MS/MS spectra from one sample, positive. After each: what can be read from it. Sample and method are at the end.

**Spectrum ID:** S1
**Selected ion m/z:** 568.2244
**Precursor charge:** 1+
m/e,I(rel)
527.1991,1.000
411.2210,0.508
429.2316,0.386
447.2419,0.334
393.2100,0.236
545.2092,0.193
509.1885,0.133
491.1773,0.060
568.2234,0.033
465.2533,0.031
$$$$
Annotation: No annotation. RT 5.2 min.

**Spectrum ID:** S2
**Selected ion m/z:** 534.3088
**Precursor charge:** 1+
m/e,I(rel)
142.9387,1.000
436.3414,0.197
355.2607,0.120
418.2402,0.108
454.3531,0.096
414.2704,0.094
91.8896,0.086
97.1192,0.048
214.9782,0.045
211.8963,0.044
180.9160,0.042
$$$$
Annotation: Unknown. RT 5.2 min.

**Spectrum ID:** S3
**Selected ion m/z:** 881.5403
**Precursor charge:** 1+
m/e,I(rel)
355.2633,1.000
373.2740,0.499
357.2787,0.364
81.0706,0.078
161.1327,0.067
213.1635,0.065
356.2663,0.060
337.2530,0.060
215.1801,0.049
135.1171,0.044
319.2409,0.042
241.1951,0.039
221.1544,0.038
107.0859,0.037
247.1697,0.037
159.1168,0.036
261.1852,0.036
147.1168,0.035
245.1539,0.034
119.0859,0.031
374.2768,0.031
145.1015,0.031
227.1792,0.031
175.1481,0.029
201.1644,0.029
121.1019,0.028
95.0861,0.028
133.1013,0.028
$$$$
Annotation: Unknown. RT 5.2 min.

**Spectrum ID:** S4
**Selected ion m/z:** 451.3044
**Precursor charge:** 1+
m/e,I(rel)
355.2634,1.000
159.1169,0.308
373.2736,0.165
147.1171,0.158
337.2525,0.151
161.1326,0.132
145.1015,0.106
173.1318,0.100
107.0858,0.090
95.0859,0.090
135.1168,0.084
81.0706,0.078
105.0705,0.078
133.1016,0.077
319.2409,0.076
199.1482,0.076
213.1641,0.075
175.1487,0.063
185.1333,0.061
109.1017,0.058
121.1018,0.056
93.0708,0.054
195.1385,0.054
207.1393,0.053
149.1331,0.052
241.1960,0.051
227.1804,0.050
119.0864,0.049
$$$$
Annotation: C26H43O6+; most likely C26H42O6 as [M+H]+. No structure assigned. (p = 0.97). RT 5.2 min.

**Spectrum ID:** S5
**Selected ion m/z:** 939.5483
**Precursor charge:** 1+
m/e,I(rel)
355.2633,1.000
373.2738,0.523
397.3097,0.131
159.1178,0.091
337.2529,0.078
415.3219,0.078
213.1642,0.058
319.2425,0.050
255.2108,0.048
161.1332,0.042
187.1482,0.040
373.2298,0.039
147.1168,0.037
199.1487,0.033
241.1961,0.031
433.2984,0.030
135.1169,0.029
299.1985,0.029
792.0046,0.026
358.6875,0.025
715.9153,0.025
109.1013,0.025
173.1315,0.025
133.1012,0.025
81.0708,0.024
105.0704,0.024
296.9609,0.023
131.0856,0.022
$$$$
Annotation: Not annotated. RT 5.2 min.

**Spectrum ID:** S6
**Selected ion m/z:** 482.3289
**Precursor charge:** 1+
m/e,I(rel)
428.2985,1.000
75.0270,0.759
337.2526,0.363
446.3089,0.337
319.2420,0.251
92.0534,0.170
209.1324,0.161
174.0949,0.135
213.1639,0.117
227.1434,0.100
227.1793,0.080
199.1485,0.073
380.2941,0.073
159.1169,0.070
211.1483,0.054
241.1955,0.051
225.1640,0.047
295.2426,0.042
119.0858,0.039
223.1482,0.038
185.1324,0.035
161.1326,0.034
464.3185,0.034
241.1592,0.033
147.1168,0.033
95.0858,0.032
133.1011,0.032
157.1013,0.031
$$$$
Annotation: C27H48NO4S+; most likely C27H47NO4S as [M+H]+. No structure assigned. (p = 0.97). RT 5.2 min.
Possible structures for C27H47NO4S [M+H]+ (probability): CSCCNC(=O)CCC(C)C1CCC2C3C(O)CC4CC(O)CCC4(C)C3CC(O)C12C, p=0.45 | CSCCNC(=O)CCC(C)C1CCC2C3C(O)C(O)C4CC(O)CCC4(C)C3CCC12C, p=0.14 | CSCCNC(=O)CCC(C)C1C(O)CC2C3C(O)CC4CC(O)CCC4(C)C3CCC21C (in silico), p=0.03 | none of these, p=0.38

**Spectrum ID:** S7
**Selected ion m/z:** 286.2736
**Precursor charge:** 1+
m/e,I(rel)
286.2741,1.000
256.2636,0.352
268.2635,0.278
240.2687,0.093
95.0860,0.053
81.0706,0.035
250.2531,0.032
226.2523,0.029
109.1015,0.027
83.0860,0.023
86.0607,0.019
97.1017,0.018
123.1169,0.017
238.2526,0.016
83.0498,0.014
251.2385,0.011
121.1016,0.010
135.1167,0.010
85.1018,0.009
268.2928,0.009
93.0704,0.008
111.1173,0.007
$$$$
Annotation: Ion formula C17H36NO2+; adduct and structure open. (p = 1.00). RT 5.2 min.

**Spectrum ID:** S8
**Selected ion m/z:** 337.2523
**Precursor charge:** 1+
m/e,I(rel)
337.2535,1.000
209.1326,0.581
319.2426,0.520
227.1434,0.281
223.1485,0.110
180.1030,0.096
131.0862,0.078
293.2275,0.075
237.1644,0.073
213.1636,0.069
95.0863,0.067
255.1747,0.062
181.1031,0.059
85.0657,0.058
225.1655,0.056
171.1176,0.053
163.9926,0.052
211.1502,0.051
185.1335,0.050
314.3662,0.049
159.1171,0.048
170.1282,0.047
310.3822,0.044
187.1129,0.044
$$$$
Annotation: Tentative composition C24H33O+. (p = 0.84) Co-elutes with S4, which gives this ion as a fragment: possibly formed in the source. RT 5.2 min.

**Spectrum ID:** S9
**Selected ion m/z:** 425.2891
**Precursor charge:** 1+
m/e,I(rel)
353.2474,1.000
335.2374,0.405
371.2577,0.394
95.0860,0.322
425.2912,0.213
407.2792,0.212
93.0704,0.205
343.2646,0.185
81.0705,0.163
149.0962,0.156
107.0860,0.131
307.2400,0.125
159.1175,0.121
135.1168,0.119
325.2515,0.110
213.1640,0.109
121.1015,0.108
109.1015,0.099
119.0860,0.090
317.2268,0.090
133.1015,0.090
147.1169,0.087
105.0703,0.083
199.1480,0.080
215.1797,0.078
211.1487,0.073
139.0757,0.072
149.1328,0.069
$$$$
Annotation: Level 3: related to the [M+H]+ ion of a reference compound, CC(CCC(=O)O)C1CCC2C3C(=O)C(O)C4CC(O)CCC4(C)C3CCC12C, with +H2O (+18.0106 Da). That gives C24H41O6+. Likely change: water added: a hydrated form, or a less dehydrated ion of the same compound. The link is tentative. RT 5.3 min.

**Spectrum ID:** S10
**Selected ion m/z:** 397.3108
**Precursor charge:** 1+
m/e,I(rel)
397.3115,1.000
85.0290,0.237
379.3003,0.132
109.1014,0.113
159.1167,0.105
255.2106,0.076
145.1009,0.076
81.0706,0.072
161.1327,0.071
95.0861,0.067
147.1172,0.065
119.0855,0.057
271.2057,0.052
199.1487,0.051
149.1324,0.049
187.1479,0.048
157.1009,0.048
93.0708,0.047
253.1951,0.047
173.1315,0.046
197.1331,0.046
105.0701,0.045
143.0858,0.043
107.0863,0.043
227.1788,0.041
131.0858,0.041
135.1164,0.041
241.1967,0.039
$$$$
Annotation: Ion formula C27H41O2+; adduct and structure open. Class: Steroids and steroid derivatives. (p = 1.00). RT 5.3 min.

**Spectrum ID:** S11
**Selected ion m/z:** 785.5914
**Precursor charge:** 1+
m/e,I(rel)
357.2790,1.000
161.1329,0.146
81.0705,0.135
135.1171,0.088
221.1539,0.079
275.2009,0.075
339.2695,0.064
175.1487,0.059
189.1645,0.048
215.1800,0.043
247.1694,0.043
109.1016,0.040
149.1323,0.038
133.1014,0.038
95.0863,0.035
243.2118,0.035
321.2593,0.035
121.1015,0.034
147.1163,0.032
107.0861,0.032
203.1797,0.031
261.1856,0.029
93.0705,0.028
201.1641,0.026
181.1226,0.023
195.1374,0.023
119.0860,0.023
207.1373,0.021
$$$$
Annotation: Ion formula C48H81O8+; adduct and structure open. Class: Steroids and steroid derivatives. (p = 1.00). RT 5.3 min.
Possible structures for C24H40O4 [2M+H]+ (probability): Hyodeoxycholic acid, CC(CCC(=O)O)C1CCC2C3CC(O)C4CC(O)CCC4(C)C3CCC12C, p=0.30 | ChenoDeoxyCholic acid, CC(CCC(=O)O)C1CCC2C3C(O)CC4CC(O)CCC4(C)C3CCC12C, p=0.12 | CC(CCC(=O)O)C1CCC2C3CCC4CC(O)CCC4(C)C3C(O)CC12C, p=0.04 | none of these, p=0.54

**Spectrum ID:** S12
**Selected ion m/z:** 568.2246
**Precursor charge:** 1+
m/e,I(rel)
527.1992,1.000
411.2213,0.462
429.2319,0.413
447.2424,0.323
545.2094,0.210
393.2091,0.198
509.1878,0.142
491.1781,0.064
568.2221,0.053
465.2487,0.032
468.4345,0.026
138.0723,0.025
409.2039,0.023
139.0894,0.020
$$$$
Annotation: No annotation. RT 5.3 min.

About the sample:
Species: Mus musculus
Acquired on: Q Exactive
Sample metadata: health: healthy; method: C18 reverse phase, ESI positive, Q Exactive, microflow; material: feces; time: day 68; treatment: iron-deficient diet; extract: methanol-water (4:1)
Dataset: 09182020 Mouse diet study microflow
